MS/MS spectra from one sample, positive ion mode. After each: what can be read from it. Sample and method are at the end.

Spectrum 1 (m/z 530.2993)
{"msms": [[70.0660, 76, "C4H8N+"], [120.0814, 11, "C8H10N+"], [127.0871, 31, "C6H11N2O+"], [155.0819, 34, "C7H11N2O2+"], [183.1497, 3], [217.1342, 4, "C13H17N2O+"], [229.1553, 100, "C11H21N2O3+"], [284.1406, 3], [302.1504, 5, "C16H20N3O3+"], [376.2245, 4], [530.2991, 4, "precursor"]]}
-> C27H40N5O6+; most likely C27H39N5O6 as [M+H]+. No structure assigned. Estimated probability 0.99. RT = 7.8 min.
Ranked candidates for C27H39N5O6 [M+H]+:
CCC(C)C(NC(=O)C1CCCN1C(=O)C(Cc1ccccc1)NC(=O)C1CCCN1C(=O)CN)C(=O)O 0.49
CC(C)CC(NC(=O)C1CCCN1C(=O)C(Cc1ccccc1)NC(=O)C1CCCN1C(=O)CN)C(=O)O 0.21
other 0.30

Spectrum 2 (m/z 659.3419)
{"msms": [[70.0660, 100, "C4H8N+"], [120.0814, 20, "C8H10N+"], [141.1027, 17, "C7H13N2O+"], [169.0977, 18, "C8H13N2O2+"], [199.1083, 16, "C9H15N2O3+"], [217.1342, 22, "C13H17N2O+"], [227.1033, 22, "C10H15N2O4+"], [229.1188, 9, "C10H17N2O4+"], [245.1140, 63, "C10H17N2O5+"], [245.1286, 9, "C14H17N2O2+"], [344.1825, 40, "C15H26N3O6+"], [489.2361, 12, "C24H33N4O7+"], [491.2521, 8, "C24H35N4O7+"], [659.3425, 15, "precursor"]]}
-> C32H47N6O9+; most likely C32H46N6O9 as [M+H]+. No structure assigned. Estimated probability 0.97. RT = 7.8 min.
Ranked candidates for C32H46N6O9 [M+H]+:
CC(N)C(=O)N1CCCC1C(=O)NC(Cc1ccccc1)C(=O)N1CCCC1C(=O)NC(CCC(=O)O)C(=O)NC(C(=O)O)C(C)C (in silico) 0.24
other 0.76

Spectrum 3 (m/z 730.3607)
{"msms": [[70.0660, 100, "C4H8N+"], [84.0815, 13, "C5H10N+"], [129.1027, 19, "C6H13N2O+"], [130.0867, 6, "C6H12NO2+"], [147.1132, 17, "C6H15N2O2+"], [167.0820, 6, "C8H11N2O2+"], [217.1341, 29, "C13H17N2O+"], [226.1555, 17, "C11H20N3O2+"], [244.1662, 65, "C11H22N3O3+"], [245.1290, 4], [257.0970, 3], [340.1335, 12], [488.2875, 6], [730.3608, 32, "precursor"]]}
-> C35H52N7O8S+; most likely C35H51N7O8S as [M+H]+. No structure assigned. Estimated probability 0.98. RT = 7.9 min

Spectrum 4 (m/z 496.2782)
{"msms": [[70.0660, 100, "C4H8N+"], [72.0816, 4], [183.0771, 5, "C8H11N2O3+"], [183.1499, 32, "C10H19N2O+"], [211.1444, 5, "C11H19N2O2+"], [266.1144, 35, "C12H16N3O4+"], [328.2230, 4], [351.2037, 65, "C17H27N4O4+"], [379.1984, 12, "C18H27N4O5+"]]}
-> C23H38N5O7+; most likely C23H37N5O7 as [M+H]+. No structure assigned. Estimated probability 0.94. RT = 7.9 min.
Ranked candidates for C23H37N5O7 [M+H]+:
CCC(C)C(NC(=O)C1CCCN1C(=O)CNC(=O)C1CCC(=O)N1)C(=O)NC(C(=O)O)C(C)C (in silico) 0.08
CC(C)CC(NC(=O)C1CCCN1C(=O)CNC(=O)C1CCC(=O)N1)C(=O)NC(C(=O)O)C(C)C (in silico) 0.06
other 0.86

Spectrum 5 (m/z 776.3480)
{"msms": [[70.0296, 6, "C3H4NO+"], [70.0660, 53, "C4H8N+"], [88.0400, 7, "C3H6NO2+"], [136.0761, 32, "C8H10NO+"], [159.0770, 16, "C6H11N2O3+"], [197.1291, 23, "C10H17N2O2+"], [203.1033, 100, "C8H15N2O4+"], [225.1239, 25, "C11H17N2O3+"], [340.1516, 31, "C15H22N3O6+"], [366.1676, 12], [383.1931, 18], [411.1884, 67], [546.2563, 6]]}
-> C35H50N7O13+; most likely C35H49N7O13 as [M+H]+. No structure assigned. Estimated probability 0.91. RT = 7.9 min.
Ranked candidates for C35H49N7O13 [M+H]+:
CC(C)CC(NC(=O)C1CCC(=O)N1)C(=O)NC(CC(=O)O)C(=O)NC(C)C(=O)NC(Cc1ccc(O)cc1)C(=O)N1CCCC1C(=O)NC(CO)C(=O)O (in silico) 0.10
other 0.90

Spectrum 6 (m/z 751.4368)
{"msms": [[70.0660, 100, "C4H8N+"], [86.0972, 25, "C5H12N+"], [136.0760, 7, "C8H10NO+"], [181.0978, 14, "C9H13N2O2+"], [199.1081, 18, "C9H15N2O3+"], [208.1087, 26, "C10H14N3O2+"], [219.1344, 14, "C9H19N2O4+"], [276.1717, 14, "C15H22N3O2+"], [296.1608, 13], [316.1867, 24, "C12H24N6O4+•"], [322.1768, 16, "C16H24N3O4+"], [339.2041, 15, "C16H27N4O4+"], [413.2402, 87], [751.4359, 17, "precursor"]]}
-> C35H59N8O10+; most likely C35H58N8O10 as [M+H]+. No structure assigned. Likely class: Polypeptides. Estimated probability 0.92. RT = 7.9 min

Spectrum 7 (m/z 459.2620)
{"msms": [[70.0660, 100, "C4H8N+"], [72.0816, 12, "C4H10N+"], [98.0607, 8, "C5H8NO+"], [126.0555, 8, "C6H8NO2+"], [169.1341, 25, "C9H17N2O+"], [197.1291, 13, "C10H17N2O2+"], [263.1397, 40, "C14H19N2O3+"], [360.1926, 24, "C19H26N3O4+ loss of C5H9NO"], [431.2601, 3]]}
-> C24H35N4O5+; most likely C24H34N4O5 as [M+H]+. No structure assigned. Estimated probability 0.98. RT = 8.0 min.
Ranked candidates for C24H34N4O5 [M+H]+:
CC(C)C(N)C(=O)N1CCCC1C(=O)N1CCCC1C(=O)NC(Cc1ccccc1)C(=O)O (in silico) 0.22
other 0.78

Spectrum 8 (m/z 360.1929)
{"msms": [[70.0660, 100, "C4H8N+"], [86.0971, 8, "C5H12N+"], [98.0607, 9, "C5H8NO+"], [116.0710, 4], [120.0814, 8, "C8H10N+"], [126.0557, 4, "C6H8NO2+"], [136.0761, 7, "C8H10NO+"], [217.1338, 7, "C13H17N2O+"], [229.1555, 9, "C11H21N2O3+"], [245.1284, 3], [263.1396, 69, "C14H19N2O3+ loss of C5H7NO"], [318.0616, 13], [360.1927, 34, "precursor"]]}
-> Composition C19H26N3O4+; not identified further. May be an in-source fragment. Estimated probability 1.00. RT = 8.0 min

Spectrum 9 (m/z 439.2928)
{"msms": [[70.0660, 58, "C4H8N+"], [86.0972, 55, "C5H12N+"], [98.0606, 4], [116.0711, 21, "C5H10NO2+"], [126.0557, 4], [183.1498, 63, "C10H19N2O+"], [211.1446, 100, "C11H19N2O2+"], [229.1552, 41, "C11H21N2O3+"], [324.2289, 45, "C17H30N3O3+"], [326.2082, 20, "C16H28N3O4+"], [439.2926, 46, "precursor"]]}
-> C22H39N4O5+; most likely C22H38N4O5 as [M+H]+. No structure assigned. Estimated probability 0.99. RT = 8.0 min.
Ranked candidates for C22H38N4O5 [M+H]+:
CC(C)CC(N)C(=O)N1CCCC1C(=O)NC(CC(C)C)C(=O)N1CCCC1C(=O)O (in silico) 0.07
CCC(C)C(N)C(=O)N1CCCC1C(=O)NC(CC(C)C)C(=O)N1CCCC1C(=O)O (in silico) 0.04
CCC(C)C(NC(=O)C1CCCN1C(=O)C(N)CC(C)C)C(=O)N1CCCC1C(=O)O (in silico) 0.03
other 0.86

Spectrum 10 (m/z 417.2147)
{"msms": [[70.0660, 77, "C4H8N+"], [72.0816, 9, "C4H10N+"], [84.0814, 6, "C5H10N+"], [86.0972, 20, "C5H12N+"], [110.0721, 7, "C5H8N3+"], [116.0711, 26, "C5H10NO2+"], [120.0812, 29, "C8H10N+"], [127.0872, 51, "C6H11N2O+"], [129.1030, 4, "C6H13N2O+"], [155.0819, 100, "C7H11N2O2+"], [263.1399, 7, "C14H19N2O3+"], [274.1560, 5, "C15H20N3O2+"], [302.1512, 31, "C16H20N3O3+"], [350.2362, 5]]}
-> C21H29N4O5+; most likely C21H28N4O5 as [M+H]+. No structure assigned. Estimated probability 0.99. RT = 8.1 min.
Ranked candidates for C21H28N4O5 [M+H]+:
NCC(=O)N1CCCC1C(=O)NC(Cc1ccccc1)C(=O)N1CCCC1C(=O)O (in silico) 0.21
other 0.79

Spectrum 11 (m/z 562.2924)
{"msms": [[70.0660, 85, "C4H8N+"], [86.0971, 20, "C5H12N+"], [104.0534, 22, "C4H10NS+"], [110.0718, 24, "C5H8N3+"], [116.0713, 7, "C5H10NO2+"], [183.1499, 13, "C10H19N2O+"], [195.0881, 24], [222.0874, 12, "C10H12N3O3+"], [229.1554, 100, "C11H21N2O3+"], [239.1147, 65, "C10H15N4O3+"], [261.1357, 10, "C13H17N4O2+"], [352.1994, 32, "C16H26N5O4+"], [360.1960, 13, "C16H30N3O4S+"], [376.1993, 12, "C17H30NO8+"]]}
-> C24H44N5O8S+; most likely C24H43N5O8S as [M+H]+. No structure assigned. Estimated probability 0.96. RT = 8.1 min

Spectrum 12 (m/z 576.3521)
{"msms": [[70.0660, 55, "C4H8N+"], [86.0972, 13, "C5H12N+"], [110.0719, 82, "C5H8N3+"], [116.0712, 39, "C5H10NO2+"], [138.0667, 10, "C6H8N3O+"], [178.1345, 25, "C10H16N3+"], [183.1498, 75, "C10H19N2O+"], [211.1447, 99, "C11H19N2O2+"], [223.1559, 88, "C11H19N4O+"], [229.1555, 8, "C11H21N2O3+"], [251.1509, 100], [326.2082, 47, "C16H28N3O4+"], [461.2878, 14, "C23H37N6O4+"], [576.3524, 24, "precursor"]]}
-> C28H46N7O6+; most likely C28H45N7O6 as [M+H]+. No structure assigned. Estimated probability 1.00. RT = 8.1 min.
Ranked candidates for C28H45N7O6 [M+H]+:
CC(C)CC(NC(=O)C1CCCN1C(=O)C(CC(C)C)NC(=O)C(N)Cc1cnc[nH]1)C(=O)N1CCCC1C(=O)O 0.30
CC(C)CC(N)C(=O)NC(Cc1cnc[nH]1)C(=O)N1CCCC1C(=O)NC(CC(C)C)C(=O)N1CCCC1C(=O)O (in silico) 0.04
other 0.66

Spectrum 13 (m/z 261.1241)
{"msms": [[70.0661, 69, "C4H8N+ pyrrolinium (proline/pyrrolidine immonium)"], [98.0607, 15, "C5H8NO+"], [107.0498, 23, "C7H7O+ hydroxybenzyl"], [113.0714, 3, "C5H9N2O+"], [136.0762, 80, "C8H10NO+ tyrosine immonium"], [147.0445, 4, "C9H7O2+"], [154.0741, 5], [155.0821, 14, "C7H11N2O2+ (piece *C1N=C(O)C2CCCN2C1=O)"], [233.1292, 10, "C13H17N2O2+ loss of CO"], [261.1241, 100, "precursor"]]}
-> [M+H]+, C14H16N2O3, O=C1C(Cc2ccc(O)cc2)N=C(O)C2CCCN12, cyclo(tyrosyl-prolyl) [level 2]. RT = 8.1 min

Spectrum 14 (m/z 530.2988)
{"msms": [[70.0660, 45, "C4H8N+"], [120.0813, 8, "C8H10N+"], [127.0872, 23, "C6H11N2O+"], [155.0819, 23, "C7H11N2O2+"], [229.1553, 100, "C11H21N2O3+"], [302.1508, 7, "C16H20N3O3+"], [376.2239, 7, "C20H30N3O4+"], [530.2989, 8, "precursor"]]}
-> C27H40N5O6+; most likely C27H39N5O6 as [M+H]+. No structure assigned. Likely class: Polypeptides. Estimated probability 0.99. RT = 8.1 min.
Ranked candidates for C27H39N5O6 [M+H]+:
CCC(C)C(NC(=O)C1CCCN1C(=O)C(Cc1ccccc1)NC(=O)C1CCCN1C(=O)CN)C(=O)O 0.49
CC(C)CC(NC(=O)C1CCCN1C(=O)C(Cc1ccccc1)NC(=O)C1CCCN1C(=O)CN)C(=O)O 0.21
other 0.30

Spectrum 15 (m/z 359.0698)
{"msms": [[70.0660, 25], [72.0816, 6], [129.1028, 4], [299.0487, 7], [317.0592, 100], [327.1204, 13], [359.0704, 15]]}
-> No annotation. RT = 8.1 min

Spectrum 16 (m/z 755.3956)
{"msms": [[70.0660, 82, "C4H8N+"], [72.0816, 4], [86.0971, 26, "C5H12N+"], [115.0872, 6, "C5H11N2O+"], [167.0823, 14, "C8H11N2O2+"], [184.1088, 13, "C8H14N3O2+"], [195.0770, 5, "C9H11N2O3+"], [212.1036, 58, "C9H14N3O3+"], [229.1552, 100, "C11H21N2O3+"], [309.1441, 5], [440.2516, 37], [510.2198, 4], [550.1965, 4], [649.1906, 4]]}
-> C33H55N8O12+; most likely C33H54N8O12 as [M+H]+. No structure assigned. Likely class: Peptidomimetics. Estimated probability 0.97. RT = 8.2 min.
Ranked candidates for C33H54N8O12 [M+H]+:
CCC(C)C(NC(=O)C1CCCN1C(=O)C(CC(N)=O)NC(=O)C1CCCN1C(=O)C(NC(=O)C(CC(=O)O)NC(=O)C(N)CO)C(C)CC)C(=O)O (in silico) 0.10
other 0.90

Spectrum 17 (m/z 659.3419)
{"msms": [[70.0660, 100, "C4H8N+"], [120.0814, 21, "C8H10N+"], [141.1027, 25, "C7H13N2O+"], [169.0977, 28, "C8H13N2O2+"], [199.1084, 20, "C9H15N2O3+"], [217.1343, 29, "C13H17N2O+"], [227.1033, 38, "C10H15N2O4+"], [229.1190, 11, "C10H17N2O4+"], [245.1138, 95, "C10H17N2O5+"], [245.1287, 18, "C14H17N2O2+"], [268.1661, 6, "C13H22N3O3+"], [298.1558, 4], [344.1825, 37, "C15H26N3O6+"], [659.3427, 4, "precursor"]]}
-> C32H47N6O9+; most likely C32H46N6O9 as [M+H]+. No structure assigned. Estimated probability 0.97. RT = 8.2 min.
Ranked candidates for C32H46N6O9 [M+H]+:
CC(N)C(=O)N1CCCC1C(=O)NC(Cc1ccccc1)C(=O)N1CCCC1C(=O)NC(CCC(=O)O)C(=O)NC(C(=O)O)C(C)C (in silico) 0.24
other 0.76

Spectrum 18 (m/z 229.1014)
{"msms": [[70.0660, 61, "C4H8N+"], [86.0972, 5, "C5H12N+"], [116.0712, 4, "C5H10NO2+"], [125.0715, 6, "C6H9N2O+"], [153.1025, 3], [181.0977, 100, "C9H13N2O2+ loss of CH4S"], [229.1008, 6, "precursor"]]}
-> C10H17N2O2S+; most likely C10H16N2O2S as [M+H]+. No structure assigned. Likely class: Carboxylic acids and derivatives. Estimated probability 0.99. RT = 8.2 min.
Ranked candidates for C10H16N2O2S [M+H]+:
cyclo(methionylpropyl), CSCCC1NC(=O)C2CCCN2C1=O 0.49
other 0.51

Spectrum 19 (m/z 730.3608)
{"msms": [[70.0660, 100, "C4H8N+"], [84.0816, 14, "C5H10N+"], [101.1080, 4, "C5H13N2+"], [129.1028, 15, "C6H13N2O+"], [130.0868, 7, "C6H12NO2+"], [147.1133, 13, "C6H15N2O2+"], [167.0820, 5, "C8H11N2O2+"], [217.1342, 26, "C13H17N2O+"], [226.1556, 19, "C11H20N3O2+"], [244.1663, 78, "C11H22N3O3+"], [245.1293, 5, "C14H17N2O2+"], [340.1334, 10, "C15H22N3O4S+"], [488.2882, 8], [730.3613, 62, "precursor"]]}
-> C35H52N7O8S+; most likely C35H51N7O8S as [M+H]+. No structure assigned. Estimated probability 0.98. RT = 8.2 min

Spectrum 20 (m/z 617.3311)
{"msms": [[70.0660, 100, "C4H8N+"], [84.0815, 7, "C5H10N+"], [86.0972, 28, "C5H12N+"], [120.0814, 17, "C8H10N+"], [127.0872, 37, "C6H11N2O+"], [129.1027, 9, "C6H13N2O+"], [136.0762, 12, "C8H10NO+"], [155.0819, 32, "C7H11N2O2+"], [183.1498, 70, "C10H19N2O+"], [211.1448, 45, "C11H19N2O2+"], [217.1342, 8, "C13H17N2O+"], [274.1561, 7, "C15H20N3O2+"], [284.1400, 12, "C16H18N3O2+"], [316.1877, 65, "C14H26N3O5+"]]}
-> C30H45N6O8+; most likely C30H44N6O8 as [M+H]+. No structure assigned. Estimated probability 0.97. RT = 8.2 min.
Ranked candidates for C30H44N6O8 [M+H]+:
CC(C)CC(NC(=O)C1CCCN1C(=O)C(Cc1ccccc1)NC(=O)C1CCCN1C(=O)CN)C(=O)NC(CO)C(=O)O (in silico) 0.09
CCC(C)C(NC(=O)C1CCCN1C(=O)C(Cc1ccccc1)NC(=O)C1CCCN1C(=O)CN)C(=O)NC(CO)C(=O)O (in silico) 0.04
other 0.87

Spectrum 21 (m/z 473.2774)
{"msms": [[70.0660, 100, "C4H8N+"], [86.0972, 9, "C5H12N+"], [98.0608, 10, "C5H8NO+"], [120.0814, 24, "C8H10N+"], [126.0555, 12, "C6H8NO2+"], [183.1499, 7, "C10H19N2O+"], [217.1342, 31, "C13H17N2O+"], [229.1553, 29, "C11H21N2O3+"], [235.1562, 8, "C12H19N4O+"], [245.1292, 21, "C14H17N2O2+"], [263.1510, 16, "C13H19N4O2+"], [279.1710, 13, "C15H23N2O3+"], [376.2243, 13, "C20H30N3O4+ loss of C5H7NO"], [473.2774, 34, "precursor"]]}
-> C25H37N4O5+; most likely C25H36N4O5 as [M+H]+. No structure assigned. Estimated probability 0.98. RT = 8.2 min.
Ranked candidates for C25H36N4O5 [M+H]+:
CC(C)CC(NC(=O)C(Cc1ccccc1)NC(=O)C1CCCN1C(=O)C1CCCN1)C(=O)O (in silico) 0.16
CCC(C)C(NC(=O)C(Cc1ccccc1)NC(=O)C1CCCN1C(=O)C1CCCN1)C(=O)O (in silico) 0.07
other 0.77

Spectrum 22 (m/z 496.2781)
{"msms": [[70.0660, 100, "C4H8N+"], [183.0770, 6, "C8H11N2O3+"], [183.1498, 38, "C10H19N2O+"], [211.1446, 4], [238.1192, 3], [266.1142, 39, "C12H16N3O4+"], [328.2239, 4], [351.2035, 67, "C17H27N4O4+"], [379.1985, 12, "C18H27N4O5+"]]}
-> C23H38N5O7+; most likely C23H37N5O7 as [M+H]+. No structure assigned. Estimated probability 0.94. RT = 8.2 min.
Ranked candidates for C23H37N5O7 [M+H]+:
CCC(C)C(NC(=O)C1CCCN1C(=O)CNC(=O)C1CCC(=O)N1)C(=O)NC(C(=O)O)C(C)C (in silico) 0.08
CC(C)CC(NC(=O)C1CCCN1C(=O)CNC(=O)C1CCC(=O)N1)C(=O)NC(C(=O)O)C(C)C (in silico) 0.06
other 0.86

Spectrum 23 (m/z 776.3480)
{"msms": [[70.0660, 43, "C4H8N+"], [88.0399, 11, "C3H6NO2+"], [136.0762, 37, "C8H10NO+"], [159.0772, 7, "C6H11N2O3+"], [197.1292, 22, "C10H17N2O2+"], [203.1033, 100, "C8H15N2O4+"], [225.1241, 28, "C11H17N2O3+"], [340.1512, 45, "C15H22N3O6+"], [366.1665, 8, "C17H24N3O6+"], [383.1938, 20], [411.1884, 55], [574.2518, 4]]}
-> C35H50N7O13+; most likely C35H49N7O13 as [M+H]+. No structure assigned. Likely class: Polypeptides. Estimated probability 0.92. RT = 8.3 min.
Ranked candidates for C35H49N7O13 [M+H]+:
CC(C)CC(NC(=O)C1CCC(=O)N1)C(=O)NC(CC(=O)O)C(=O)NC(C)C(=O)NC(Cc1ccc(O)cc1)C(=O)N1CCCC1C(=O)NC(CO)C(=O)O (in silico) 0.10
other 0.90

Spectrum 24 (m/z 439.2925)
{"msms": [[70.0660, 100, "C4H8N+"], [86.0972, 65, "C5H12N+"], [98.0607, 5, "C5H8NO+"], [116.0712, 33, "C5H10NO2+"], [126.0555, 6, "C6H8NO2+"], [183.1498, 84, "C10H19N2O+"], [211.1447, 93, "C11H19N2O2+"], [229.1552, 12, "C11H21N2O3+"], [324.2289, 14, "C17H30N3O3+"], [326.2081, 6, "C16H28N3O4+"], [439.2924, 12, "precursor"]]}
-> C22H39N4O5+; most likely C22H38N4O5 as [M+H]+. No structure assigned. Estimated probability 0.97. RT = 8.4 min.
Ranked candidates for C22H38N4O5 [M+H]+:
CC(C)CC(N)C(=O)N1CCCC1C(=O)NC(CC(C)C)C(=O)N1CCCC1C(=O)O (in silico) 0.07
CCC(C)C(N)C(=O)N1CCCC1C(=O)NC(CC(C)C)C(=O)N1CCCC1C(=O)O (in silico) 0.04
CCC(C)C(NC(=O)C1CCCN1C(=O)C(N)CC(C)C)C(=O)N1CCCC1C(=O)O (in silico) 0.03
other 0.86

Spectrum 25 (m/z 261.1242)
{"msms": [[70.0660, 65, "C4H8N+ pyrrolinium (proline/pyrrolidine immonium)"], [98.0607, 15, "C5H8NO+"], [107.0497, 24, "C7H7O+ hydroxybenzyl"], [136.0761, 76, "C8H10NO+ tyrosine immonium"], [147.0442, 5, "C9H7O2+"], [154.0739, 7], [155.0820, 15, "C7H11N2O2+ (piece *C1N=C(O)C2CCCN2C1=O)"], [219.0907, 4], [233.1290, 11, "C13H17N2O2+ loss of CO"], [261.1239, 100, "precursor"]]}
-> C14H16N2O3, seen as [M+H]+. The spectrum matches cyclo(tyrosyl-prolyl), O=C1C(Cc2ccc(O)cc2)N=C(O)C2CCCN12 (MSI level 2). RT = 8.4 min

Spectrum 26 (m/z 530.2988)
{"msms": [[70.0660, 28, "C4H8N+"], [120.0813, 9, "C8H10N+"], [127.0871, 15, "C6H11N2O+"], [155.0819, 26, "C7H11N2O2+"], [229.1553, 100, "C11H21N2O3+"], [284.1400, 3], [302.1506, 7, "C16H20N3O3+"], [376.2240, 6, "C20H30N3O4+"], [530.2988, 5, "precursor"]]}
-> C27H40N5O6+; most likely C27H39N5O6 as [M+H]+. No structure assigned. Likely class: Polypeptides. Estimated probability 0.99. RT = 8.5 min.
Ranked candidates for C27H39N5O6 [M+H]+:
CCC(C)C(NC(=O)C1CCCN1C(=O)C(Cc1ccccc1)NC(=O)C1CCCN1C(=O)CN)C(=O)O 0.49
CC(C)CC(NC(=O)C1CCCN1C(=O)C(Cc1ccccc1)NC(=O)C1CCCN1C(=O)CN)C(=O)O 0.21
other 0.30

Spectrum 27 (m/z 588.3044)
{"msms": [[70.0660, 100, "C4H8N+"], [183.1499, 16, "C10H19N2O+"], [199.1082, 28, "C9H15N2O3+"], [211.1446, 10, "C11H19N2O2+"], [217.1343, 22, "C13H17N2O+"], [227.1033, 41, "C10H15N2O4+"], [229.1190, 15, "C10H17N2O4+"], [229.1553, 16, "C11H21N2O3+"], [233.1291, 19, "C13H17N2O2+"], [245.1291, 10, "C14H17N2O2+"], [261.1238, 19, "C14H17N2O3+"], [263.1510, 11], [344.1823, 56, "C15H26N3O6+"], [360.1928, 8, "C19H26N3O4+"]]}
-> C29H42N5O8+; most likely C29H41N5O8 as [M+H]+. No structure assigned. Estimated probability 0.91. RT = 8.5 min.
Ranked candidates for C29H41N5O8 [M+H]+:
CC(C)C(NC(=O)C(CCC(=O)O)NC(=O)C1CCCN1C(=O)C(Cc1ccccc1)NC(=O)C1CCCN1)C(=O)O (in silico) 0.17
CC(C)C(NC(=O)C(CCC(=O)O)NC(=O)C1CCCN1C(=O)C1CCCN1C(=O)C(N)Cc1ccccc1)C(=O)O (in silico) 0.05
other 0.78

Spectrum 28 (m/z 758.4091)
{"msms": [[70.0660, 100, "C4H8N+"], [72.0816, 5, "C4H10N+"], [120.0814, 6, "C8H10N+"], [199.1084, 27, "C9H15N2O3+"], [217.1342, 35, "C13H17N2O+"], [227.1033, 49, "C10H15N2O4+"], [229.1189, 15, "C10H17N2O4+"], [245.1138, 18, "C10H17N2O5+"], [245.1291, 15, "C14H17N2O2+"], [247.1294, 6, "C10H19N2O5+"], [268.1667, 7, "C13H22N3O3+"], [326.1708, 5], [344.1824, 88, "C15H26N3O6+"], [588.3048, 25, "C29H42N5O8+"]]}
-> C37H56N7O10+; most likely C37H55N7O10 as [M+H]+. No structure assigned. Estimated probability 0.99. RT = 8.5 min.
Ranked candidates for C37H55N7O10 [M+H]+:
CC(NC(=O)C(N)C(C)C)C(=O)N1CCCC1C(=O)NC(Cc1ccccc1)C(=O)N1CCCC1C(=O)NC(CCC(=O)O)C(=O)NC(C(=O)O)C(C)C (in silico) 0.19
other 0.81

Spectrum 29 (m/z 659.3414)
{"msms": [[70.0660, 100, "C4H8N+"], [120.0814, 33, "C8H10N+"], [141.1027, 38, "C7H13N2O+"], [169.0978, 34, "C8H13N2O2+"], [199.1084, 30, "C9H15N2O3+"], [217.1342, 13, "C13H17N2O+"], [227.1032, 46, "C10H15N2O4+"], [229.1189, 20, "C10H17N2O4+"], [245.1151, 9], [245.1282, 10], [316.1663, 12, "C17H22N3O3+"], [344.1825, 99, "C15H26N3O6+"], [491.2515, 17, "C24H35N4O7+"], [659.3414, 34, "precursor"]]}
-> C32H47N6O9+; most likely C32H46N6O9 as [M+H]+. No structure assigned. Estimated probability 1.00. RT = 8.5 min.
Ranked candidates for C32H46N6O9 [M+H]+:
CC(N)C(=O)N1CCCC1C(=O)NC(Cc1ccccc1)C(=O)N1CCCC1C(=O)NC(CCC(=O)O)C(=O)NC(C(=O)O)C(C)C (in silico) 0.24
other 0.76

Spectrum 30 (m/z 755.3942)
{"msms": [[70.0660, 57, "C4H8N+"], [86.0972, 26, "C5H12N+"], [167.0821, 9, "C8H11N2O2+"], [183.1498, 6, "C10H19N2O+"], [184.1088, 12, "C8H14N3O2+"], [195.0772, 7, "C9H11N2O3+"], [212.1037, 59, "C9H14N3O3+"], [229.1554, 100, "C11H21N2O3+"], [300.1204, 3], [309.1437, 5, "C11H17N8O3+"], [343.1986, 5], [440.2516, 27]]}
-> C33H55N8O12+; most likely C33H54N8O12 as [M+H]+. No structure assigned. Estimated probability 0.95. RT = 8.5 min

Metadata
Sample origin: Pseudomonas fluorescens
MS platform: Q Exactive
Preparation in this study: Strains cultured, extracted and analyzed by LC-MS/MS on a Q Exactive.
Strain: FW300-N2E3
Study: Tiny Earth JGI strains Batch 1
